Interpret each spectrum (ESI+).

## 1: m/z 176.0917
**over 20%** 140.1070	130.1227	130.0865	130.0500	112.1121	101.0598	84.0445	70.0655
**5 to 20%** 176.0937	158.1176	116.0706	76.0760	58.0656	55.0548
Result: Likely formula C7H13NO4 ([M+H]+, ion C7H14NO4+). RT = 0.4 min.
Fragment ions: 55.0548 C4H7+; 58.0656 C3H8N+; 70.0655 C4H8N+; 76.0760 C3H10NO+; 84.0445 C4H6NO+ loss of C3H8O3; 101.0598 C5H9O2+ loss of C2H5NO2; 116.0706 C5H10NO2+ loss of C2H4O2; 130.0500 C5H8NO3+ loss of C2H6O; 130.0865 C6H12NO2+ loss of CH2O2; 176.0937 precursor

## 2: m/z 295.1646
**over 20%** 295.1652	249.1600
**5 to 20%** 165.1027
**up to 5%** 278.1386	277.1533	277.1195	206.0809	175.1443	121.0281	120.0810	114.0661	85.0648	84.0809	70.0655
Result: Likely formula C15H22N2O4 ([M+H]+, ion C15H23N2O4+). RT = 0.5 min.
Fragment ions: 70.0655 C4H8N+; 84.0809 C5H10N+; 85.0648 C5H9O+; 120.0810 C8H10N+; 121.0281 C7H5O2+; 165.1027 C9H13N2O+; 175.1443 C8H19N2O2+; 206.0809 C11H12NO3+ loss of C4H11NO; 249.1600 C14H21N2O2+ loss of CH2O2; 278.1386 C15H20NO4+ loss of NH3; 295.1652 precursor

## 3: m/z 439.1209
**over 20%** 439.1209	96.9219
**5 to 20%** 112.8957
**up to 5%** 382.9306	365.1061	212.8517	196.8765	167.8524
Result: Not annotated. RT = 0.3 min

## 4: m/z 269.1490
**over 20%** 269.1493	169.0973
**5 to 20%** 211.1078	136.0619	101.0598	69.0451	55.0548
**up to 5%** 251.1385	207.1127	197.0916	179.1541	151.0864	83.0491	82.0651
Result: Best ion formula, uncertain: C13H21N2O4+. RT = 0.5 min.
Fragment ions: 55.0548 C4H7+; 69.0451 C3H5N2+; 82.0651 C5H8N+; 83.0491 C5H7O+; 101.0598 C5H9O2+; 151.0864 C8H11N2O+; 169.0973 C8H13N2O2+; 179.1541 C11H19N2+ loss of C2H2O4; 197.0916 C9H13N2O3+ loss of C4H8O; 207.1127 C11H15N2O2+ loss of C2H6O2; 211.1078 C10H15N2O3+ loss of C3H6O; 251.1385 C13H19N2O3+ loss of H2O; 269.1493 precursor

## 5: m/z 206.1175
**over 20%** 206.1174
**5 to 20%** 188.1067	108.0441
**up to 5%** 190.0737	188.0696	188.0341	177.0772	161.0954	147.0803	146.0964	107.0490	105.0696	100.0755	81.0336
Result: Ion formula C12H16NO2+; adduct and structure open. RT = 0.6 min.
Fragment ions: 81.0336 C5H5O+; 100.0755 C5H10NO+; 105.0696 C8H9+; 107.0490 C7H7O+ loss of C5H9NO; 108.0441 C6H6NO+ loss of C6H10O; 146.0964 C10H12N+ loss of C2H4O2; 147.0803 C10H11O+ loss of C2H5NO; 161.0954 C11H13O+ loss of CH3NO; 188.1067 C12H14NO+ loss of H2O; 206.1174 precursor

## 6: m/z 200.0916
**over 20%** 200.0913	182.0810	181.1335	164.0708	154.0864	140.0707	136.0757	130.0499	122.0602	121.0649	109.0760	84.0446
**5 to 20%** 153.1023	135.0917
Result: Ion formula C9H14NO4+; adduct and structure open. RT = 0.5 min.
Fragment ions: 84.0446 C4H6NO+; 121.0649 C8H9O+ loss of CH5NO3; 122.0602 C7H8NO+ loss of C2H6O3; 130.0499 C5H8NO3+ loss of C4H6O; 136.0757 C8H10NO+ loss of CH2O2 + H2O; 140.0707 C7H10NO2+ loss of C2H4O2; 154.0864 C8H12NO2+ loss of CH2O2; 164.0708 C9H10NO2+ loss of 2 H2O; 182.0810 C9H12NO3+ loss of H2O; 200.0913 precursor

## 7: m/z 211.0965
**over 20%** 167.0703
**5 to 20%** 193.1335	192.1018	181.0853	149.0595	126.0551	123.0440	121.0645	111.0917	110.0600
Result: Ion formula C11H15O4+; adduct and structure open. RT = 0.7 min.
Fragment ions: 121.0645 C8H9O+ loss of C3H6O3; 123.0440 C7H7O2+ loss of C4H8O2; 149.0595 C9H9O2+ loss of C2H6O2; 167.0703 C9H11O3+ loss of C2H4O; 181.0853 C10H13O3+ loss of CH2O

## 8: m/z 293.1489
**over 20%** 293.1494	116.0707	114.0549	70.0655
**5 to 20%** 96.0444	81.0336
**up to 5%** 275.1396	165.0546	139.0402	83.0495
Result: Formula C15H20N2O4 ([M+H]+), rings plus double bonds: 7. No structure assigned. RT = 0.7 min.
Fragment ions: 70.0655 C4H8N+; 81.0336 C5H5O+; 83.0495 C5H7O+; 96.0444 C5H6NO+; 114.0549 C5H8NO2+; 116.0707 C5H10NO2+; 165.0546 C9H9O3+; 275.1396 C15H19N2O3+ loss of H2O; 293.1494 precursor

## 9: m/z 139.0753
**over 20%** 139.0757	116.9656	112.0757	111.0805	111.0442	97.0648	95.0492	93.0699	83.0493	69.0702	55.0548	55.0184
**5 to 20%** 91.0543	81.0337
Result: Ion formula C8H11O2+; adduct and structure open. RT = 0.5 min.
Fragment ions: 55.0184 C3H3O+ loss of C5H8O; 55.0548 C4H7+ loss of C4H4O2; 69.0702 C5H9+ loss of C3H2O2; 81.0337 C5H5O+ loss of C3H6O; 83.0493 C5H7O+ loss of C3H4O; 91.0543 C7H7+ loss of CH4O2; 93.0699 C7H9+ loss of CH2O2; 95.0492 C6H7O+ loss of C2H4O; 97.0648 C6H9O+ loss of C2H2O; 111.0442 C6H7O2+ loss of C2H4; 111.0805 C7H11O+ loss of CO; 139.0757 precursor

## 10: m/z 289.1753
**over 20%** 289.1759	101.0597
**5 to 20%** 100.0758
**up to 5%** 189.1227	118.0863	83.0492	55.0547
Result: Ion formula C13H25N2O5+; adduct and structure open. RT = 0.7 min.
Fragment ions: 55.0547 C4H7+; 83.0492 C5H7O+; 100.0758 C5H10NO+; 101.0597 C5H9O2+; 118.0863 C5H12NO2+; 189.1227 C8H17N2O3+; 289.1759 precursor

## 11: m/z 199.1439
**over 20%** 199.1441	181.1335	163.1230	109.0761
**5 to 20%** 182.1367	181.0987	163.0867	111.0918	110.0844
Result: Ion formula C10H19N2O2+; adduct and structure open. RT = 0.5 min.
Fragment ions: 109.0761 C6H9N2+ loss of C4H10O2; 111.0918 C6H11N2+ loss of C4H8O2; 163.1230 C10H15N2+ loss of 2 H2O; 181.1335 C10H17N2O+ loss of H2O; 199.1441 precursor

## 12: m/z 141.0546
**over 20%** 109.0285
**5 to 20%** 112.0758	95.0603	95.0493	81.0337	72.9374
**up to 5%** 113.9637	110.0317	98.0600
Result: Likely formula C7H8O3 ([M+H]+, ion C7H9O3+). RT = 0.5 min.
Fragment ions: 81.0337 C5H5O+ loss of C2H4O2; 95.0493 C6H7O+ loss of CH2O2; 109.0285 C6H5O2+ loss of CH4O
Candidates for C7H8O3 [M+H]+, with the chance of each: 2-Methoxyhydroquinone, COc1cc(O)ccc1O, p=0.27; 3-Methoxycatechol, COc1cccc(O)c1O, p=0.05; 4-methoxybenzene-1,3-diol, COc1ccc(O)cc1O, p=0.05; 2-methoxyresorcinol, COc1c(O)cccc1O, p=0.04; methyl (2E,4E)-6-oxohexa-2,4-dienoate, COC(=O)C=CC=CC=O, p=0.04; something else, p=0.55

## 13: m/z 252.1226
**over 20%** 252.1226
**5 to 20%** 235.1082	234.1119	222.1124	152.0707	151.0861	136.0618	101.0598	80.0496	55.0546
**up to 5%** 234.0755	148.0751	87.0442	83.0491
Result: Ion formula C13H18NO4+; adduct and structure open. RT = 0.5 min.
Fragment ions: 55.0546 C4H7+; 80.0496 C5H6N+; 83.0491 C5H7O+; 87.0442 C4H7O2+; 101.0598 C5H9O2+; 148.0751 C9H10NO+; 152.0707 C8H10NO2+; 222.1124 C12H16NO3+ loss of CH2O; 234.1119 C13H16NO3+ loss of H2O; 252.1226 precursor

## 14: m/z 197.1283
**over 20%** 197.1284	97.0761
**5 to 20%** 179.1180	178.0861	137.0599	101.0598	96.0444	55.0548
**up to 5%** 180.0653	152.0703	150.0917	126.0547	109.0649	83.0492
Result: Best ion formula, uncertain: C10H17N2O2+. RT = 0.5 min.
Fragment ions: 55.0548 C4H7+; 83.0492 C5H7O+; 96.0444 C5H6NO+; 97.0761 C5H9N2+; 101.0598 C5H9O2+ loss of C5H8N2; 109.0649 C7H9O+ loss of C3H8N2O; 126.0547 C6H8NO2+ loss of C4H9N; 137.0599 C8H9O2+ loss of C2H8N2; 150.0917 C9H12NO+ loss of CH5NO; 152.0703 C8H10NO2+ loss of C2H7N; 179.1180 C10H15N2O+ loss of H2O; 197.1284 precursor

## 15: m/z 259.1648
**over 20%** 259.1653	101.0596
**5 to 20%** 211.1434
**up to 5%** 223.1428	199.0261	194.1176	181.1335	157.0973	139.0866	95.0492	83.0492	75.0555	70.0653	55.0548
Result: Best ion formula, uncertain: C12H23N2O4+. RT = 0.7 min.
Fragment ions: 55.0548 C4H7+; 70.0653 C4H8N+; 75.0555 C2H7N2O+; 83.0492 C5H7O+; 95.0492 C6H7O+; 101.0596 C5H9O2+; 139.0866 C7H11N2O+; 157.0973 C7H13N2O2+; 181.1335 C10H17N2O+ loss of C2H6O3; 194.1176 C11H16NO2+ loss of CH7NO2; 211.1434 C11H19N2O2+ loss of CH4O2; 259.1653 precursor

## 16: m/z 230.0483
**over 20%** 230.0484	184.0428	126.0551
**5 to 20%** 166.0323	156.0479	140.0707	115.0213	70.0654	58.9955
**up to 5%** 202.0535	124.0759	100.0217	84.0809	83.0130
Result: Likely formula C9H11NO4S ([M+H]+, ion C9H12NO4S+). RT = 0.6 min.
Fragment ions: 58.9955 C2H3S+; 70.0654 C4H8N+; 83.0130 C4H3O2+; 84.0809 C5H10N+; 100.0217 C4H6NS+; 115.0213 C5H7OS+; 124.0759 C7H10NO+; 126.0551 C6H8NO2+; 140.0707 C7H10NO2+ loss of C2H2O2S; 156.0479 C7H10NOS+ loss of C2H2O3; 166.0323 C8H8NOS+ loss of CH2O2 + H2O; 184.0428 C8H10NO2S+ loss of CH2O2; 202.0535 C8H12NO3S+ loss of CO; 230.0484 precursor
Candidates for C9H11NO4S [M+H]+, with the chance of each: CC1=C(C)C(=O)N(C(CS)C(=O)O)C1=O (in silico), p=0.07; CC1=C(O)C(=O)C2(C)SCC(C(=O)O)N12, p=0.05; something else, p=0.88

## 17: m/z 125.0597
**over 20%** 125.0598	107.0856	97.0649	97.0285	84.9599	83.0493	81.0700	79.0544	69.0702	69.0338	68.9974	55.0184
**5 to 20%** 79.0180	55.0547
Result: Ion formula C7H9O2+; adduct and structure open. RT = 0.6 min.
Fragment ions: 55.0184 C3H3O+ loss of C4H6O; 55.0547 C4H7+ loss of C3H2O2; 68.9974 C3HO2+ loss of C4H8; 69.0338 C4H5O+ loss of C3H4O; 69.0702 C5H9+ loss of C2O2; 79.0180 C5H3O+ loss of C2H6O; 79.0544 C6H7+ loss of CH2O2; 81.0700 C6H9+ loss of CO2; 83.0493 C5H7O+ loss of C2H2O; 97.0285 C5H5O2+ loss of C2H4; 97.0649 C6H9O+ loss of CO; 125.0598 precursor

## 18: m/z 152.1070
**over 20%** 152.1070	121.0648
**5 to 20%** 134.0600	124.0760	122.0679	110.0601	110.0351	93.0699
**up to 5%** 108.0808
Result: Ion formula C9H14NO+; adduct and structure open. RT = 0.4 min.
Fragment ions: 93.0699 C7H9+ loss of C2H5NO; 108.0808 C7H10N+ loss of C2H4O; 110.0601 C6H8NO+ loss of C3H6; 121.0648 C8H9O+ loss of CH5N; 124.0760 C7H10NO+ loss of C2H4; 152.1070 precursor

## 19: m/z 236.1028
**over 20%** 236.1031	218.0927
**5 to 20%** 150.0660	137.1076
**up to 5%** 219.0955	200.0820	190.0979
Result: Likely formula C11H13N3O3 ([M+H]+, ion C11H14N3O3+). RT = 0.9 min.
Fragment ions: 137.1076 C8H13N2+ loss of C3HNO3; 150.0660 C7H8N3O+ loss of C4H6O2; 190.0979 C10H12N3O+ loss of CH2O2; 200.0820 C11H10N3O+ loss of 2 H2O; 218.0927 C11H12N3O2+ loss of H2O; 236.1031 precursor
Candidates for C11H13N3O3 [M+H]+, with the chance of each: 4-[(2-oxo-1,3-dihydrobenzimidazol-5-yl)amino]butanoic acid, O=C(O)CCCNc1ccc2[nH]c(=O)[nH]c2c1, p=0.37; something else, p=0.63

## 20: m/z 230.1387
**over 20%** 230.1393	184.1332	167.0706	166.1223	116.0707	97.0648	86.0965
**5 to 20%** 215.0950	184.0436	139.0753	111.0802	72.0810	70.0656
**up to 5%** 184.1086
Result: Likely formula C11H19NO4 ([M+H]+, ion C11H20NO4+). Class: Carboxylic acids and derivatives. RT = 0.9 min.
Fragment ions: 70.0656 C4H8N+; 72.0810 C4H10N+; 86.0965 C5H12N+; 97.0648 C6H9O+; 111.0802 C7H11O+; 116.0707 C5H10NO2+; 139.0753 C8H11O2+ loss of C3H9NO2; 166.1223 C10H16NO+ loss of CH2O2 + H2O; 167.0706 C9H11O3+ loss of C2H9NO; 184.1332 C10H18NO2+ loss of CH2O2; 230.1393 precursor
Candidates for C11H19NO4 [M+H]+, with the chance of each: 1-(5-carboxypentyl)pyrrolidine-2-carboxylic acid, O=C(O)CCCCCN1CCCC1C(=O)O, p=0.48; CC(C)CC(C(=O)O)N1CCCC1C(=O)O, p=0.04; something else, p=0.48

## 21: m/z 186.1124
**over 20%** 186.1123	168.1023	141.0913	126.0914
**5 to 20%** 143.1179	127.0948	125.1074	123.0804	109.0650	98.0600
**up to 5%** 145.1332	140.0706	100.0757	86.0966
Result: Ion formula C9H16NO3+; adduct and structure open. RT = 0.7 min.
Fragment ions: 86.0966 C5H12N+; 98.0600 C5H8NO+ loss of C4H8O2; 100.0757 C5H10NO+ loss of C4H6O2; 109.0650 C7H9O+ loss of C2H7NO2; 123.0804 C8H11O+ loss of CH5NO2; 126.0914 C7H12NO+ loss of C2H4O2; 140.0706 C7H10NO2+ loss of C2H6O; 141.0913 C8H13O2+ loss of CH3NO; 168.1023 C9H14NO2+ loss of H2O; 186.1123 precursor

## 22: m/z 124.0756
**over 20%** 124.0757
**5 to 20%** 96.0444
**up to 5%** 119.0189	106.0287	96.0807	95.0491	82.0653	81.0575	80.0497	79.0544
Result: Ion formula C7H10NO+; adduct and structure open. RT = 0.3 min.
Fragment ions: 79.0544 C6H7+ loss of CH3NO; 80.0497 C5H6N+ loss of C2H4O; 82.0653 C5H8N+ loss of C2H2O; 95.0491 C6H7O+ loss of CH3N; 96.0444 C5H6NO+ loss of C2H4; 96.0807 C6H10N+ loss of CO; 124.0757 precursor

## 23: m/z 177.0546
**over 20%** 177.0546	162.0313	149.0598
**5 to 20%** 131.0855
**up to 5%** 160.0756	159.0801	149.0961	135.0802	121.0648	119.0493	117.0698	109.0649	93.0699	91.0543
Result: Ion formula C10H9O3+; adduct and structure open. RT = 0.8 min.
Fragment ions: 91.0543 C7H7+ loss of C3H2O3; 93.0699 C7H9+ loss of C3O3; 119.0493 C8H7O+ loss of C2H2O2; 121.0648 C8H9O+ loss of C2O2; 149.0598 C9H9O2+ loss of CO; 162.0313 C9H6O3+•; 177.0546 precursor

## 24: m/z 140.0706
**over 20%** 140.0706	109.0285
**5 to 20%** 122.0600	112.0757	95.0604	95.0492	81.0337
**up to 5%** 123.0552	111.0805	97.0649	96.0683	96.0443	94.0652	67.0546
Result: Ion formula C7H10NO2+; adduct and structure open. RT = 0.4 min.
Fragment ions: 67.0546 C5H7+ loss of C2H3NO2; 81.0337 C5H5O+ loss of C2H5NO; 94.0652 C6H8N+ loss of CH2O2; 95.0492 C6H7O+ loss of CH3NO; 96.0443 C5H6NO+ loss of C2H4O; 97.0649 C6H9O+ loss of HNCO; 109.0285 C6H5O2+ loss of CH5N; 112.0757 C6H10NO+ loss of CO; 122.0600 C7H8NO+ loss of H2O; 140.0706 precursor

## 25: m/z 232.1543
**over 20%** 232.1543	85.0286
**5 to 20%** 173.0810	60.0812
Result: [M+H]+ of CAR 4:0, C11H21NO4 (rule-based lipid annotation). The spectrum gives chain length, not branching or attachment site. RT = 0.6 min.
Fragment ions: 60.0812 C3H10N+; 85.0286 C4H5O2+; 173.0810 C8H13O4+ loss of C3H9N; 232.1543 precursor

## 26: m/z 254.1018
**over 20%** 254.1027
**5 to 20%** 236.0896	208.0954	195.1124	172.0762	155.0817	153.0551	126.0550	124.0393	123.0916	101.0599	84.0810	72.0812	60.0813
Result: Ion formula C12H16NO5+; adduct and structure open. RT = 0.4 min.
Fragment ions: 60.0813 C3H10N+; 72.0812 C4H10N+; 84.0810 C5H10N+; 101.0599 C5H9O2+; 124.0393 C6H6NO2+; 126.0550 C6H8NO2+; 153.0551 C8H9O3+; 172.0762 C11H10NO+ loss of CH6O4; 254.1027 precursor
Candidates for C12H15NO5 [M+H]+, with the chance of each: O=Cc1ccc2n1CC1(CC(O)C(CO)O1)OC2, p=0.16; O=Cc1ccc2n1CC1(CC(O)C(O)CO1)OC2, p=0.04; something else, p=0.80

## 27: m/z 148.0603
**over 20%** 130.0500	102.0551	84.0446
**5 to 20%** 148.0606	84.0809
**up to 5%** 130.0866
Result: C5H9NO4, seen as [M+H]+. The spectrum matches glutamic acid, NC(CCC(=O)O)C(=O)O (MSI level 2). RT = 0.3 min.
Fragment ions: 84.0446 C4H6NO+ loss of CH2O2 + H2O; 102.0551 C4H8NO2+ loss of CH2O2; 130.0500 C5H8NO3+ loss of H2O; 148.0606 precursor

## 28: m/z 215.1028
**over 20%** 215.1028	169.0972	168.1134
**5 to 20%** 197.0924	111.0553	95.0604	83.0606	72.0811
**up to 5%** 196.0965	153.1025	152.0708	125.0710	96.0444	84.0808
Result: Likely formula C9H14N2O4 ([M+H]+, ion C9H15N2O4+). RT = 0.3 min.
Fragment ions: 72.0811 C4H10N+; 83.0606 C4H7N2+; 84.0808 C5H10N+; 95.0604 C5H7N2+; 96.0444 C5H6NO+; 111.0553 C5H7N2O+; 125.0710 C6H9N2O+ loss of C3H6O3; 152.0708 C8H10NO2+ loss of CH5NO2; 153.1025 C8H13N2O+ loss of CH2O3; 169.0972 C8H13N2O2+ loss of CH2O2; 197.0924 C9H13N2O3+ loss of H2O; 215.1028 precursor

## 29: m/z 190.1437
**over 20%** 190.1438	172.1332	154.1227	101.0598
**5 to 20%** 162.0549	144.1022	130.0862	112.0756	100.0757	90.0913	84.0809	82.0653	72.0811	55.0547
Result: Likely formula C9H19NO3 ([M+H]+, ion C9H20NO3+). RT = 0.4 min.
Fragment ions: 55.0547 C4H7+; 72.0811 C4H10N+; 82.0653 C5H8N+; 84.0809 C5H10N+; 90.0913 C4H12NO+; 100.0757 C5H10NO+ loss of C4H10O2; 101.0598 C5H9O2+ loss of C4H11NO; 112.0756 C6H10NO+ loss of C3H10O2; 130.0862 C6H12NO2+ loss of C3H8O; 144.1022 C7H14NO2+ loss of C2H6O; 154.1227 C9H16NO+ loss of 2 H2O; 172.1332 C9H18NO2+ loss of H2O; 190.1438 precursor
Candidates for C9H19NO3 [M+H]+, with the chance of each: CC(O)C(C)NCCCCC(=O)O (in silico), p=0.08; 5-(4-hydroxybutylamino)pentanoic acid, O=C(O)CCCCNCCCCO, p=0.07; something else, p=0.85

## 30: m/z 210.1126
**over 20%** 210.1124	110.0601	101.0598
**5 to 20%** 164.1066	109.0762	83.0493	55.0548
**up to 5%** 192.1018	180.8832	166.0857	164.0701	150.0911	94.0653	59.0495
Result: Ion formula C11H16NO3+; adduct and structure open. RT = 0.3 min.
Fragment ions: 55.0548 C4H7+; 59.0495 C3H7O+; 83.0493 C5H7O+; 94.0653 C6H8N+; 101.0598 C5H9O2+; 110.0601 C6H8NO+; 150.0911 C9H12NO+ loss of C2H4O2; 164.0701 C9H10NO2+ loss of C2H6O; 164.1066 C10H14NO+ loss of CH2O2; 166.0857 C9H12NO2+ loss of C2H4O; 192.1018 C11H14NO2+ loss of H2O; 210.1124 precursor
Candidates for C11H15NO3 [M+H]+, with the chance of each: 5-(4-methyl-2-oxo-1-pyridinyl)pentanoic acid, Cc1ccn(CCCCC(=O)O)c(=O)c1, p=0.06; 5-(3-methyl-2-oxo-1-pyridinyl)pentanoic acid, Cc1cccn(CCCCC(=O)O)c1=O, p=0.04; something else, p=0.90

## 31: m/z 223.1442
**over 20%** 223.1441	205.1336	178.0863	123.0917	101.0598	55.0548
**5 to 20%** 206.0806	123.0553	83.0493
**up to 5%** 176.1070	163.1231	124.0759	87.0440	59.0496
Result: Ion formula C12H19N2O2+; adduct and structure open. RT = 0.4 min.
Fragment ions: 55.0548 C4H7+; 59.0496 C3H7O+; 83.0493 C5H7O+; 87.0440 C4H7O2+; 101.0598 C5H9O2+; 123.0553 C6H7N2O+; 123.0917 C7H11N2+; 124.0759 C7H10NO+ loss of C5H9NO; 163.1231 C10H15N2+ loss of C2H4O2; 176.1070 C11H14NO+ loss of CH5NO; 178.0863 C10H12NO2+ loss of C2H7N; 205.1336 C12H17N2O+ loss of H2O; 223.1441 precursor

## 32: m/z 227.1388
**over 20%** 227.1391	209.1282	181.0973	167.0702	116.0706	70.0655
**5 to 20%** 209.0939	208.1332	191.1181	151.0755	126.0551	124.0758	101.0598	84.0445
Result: Likely formula C11H18N2O3 ([M+H]+, ion C11H19N2O3+). RT = 0.5 min.
Fragment ions: 70.0655 C4H8N+; 84.0445 C4H6NO+; 101.0598 C5H9O2+; 116.0706 C5H10NO2+; 124.0758 C7H10NO+; 126.0551 C6H8NO2+; 151.0755 C9H11O2+ loss of C2H8N2O; 167.0702 C9H11O3+ loss of C2H8N2; 181.0973 C9H13N2O2+ loss of C2H6O; 191.1181 C11H15N2O+ loss of 2 H2O; 209.1282 C11H17N2O2+ loss of H2O; 227.1391 precursor

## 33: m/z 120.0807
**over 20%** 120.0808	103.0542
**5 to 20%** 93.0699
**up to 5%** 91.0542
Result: Ion formula C8H10N+; adduct and structure open. RT = 0.5 min.
Fragment ions: 91.0542 C7H7+ loss of CH3N; 93.0699 C7H9+ loss of HCN; 103.0542 C8H7+ loss of NH3; 120.0808 precursor

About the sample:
Source: Homo sapiens
Acquired on: Q Exactive
Run details: material: stool; time: visit 2; extract: ethanol-water (9:1); method: C18 reverse phase, positive mode, Q Exactive; treatment: baseline (normal sleep)
Title: ONR Primary - Stool
Tags: metabolomics, GNPS, Humans, Sleep
Repository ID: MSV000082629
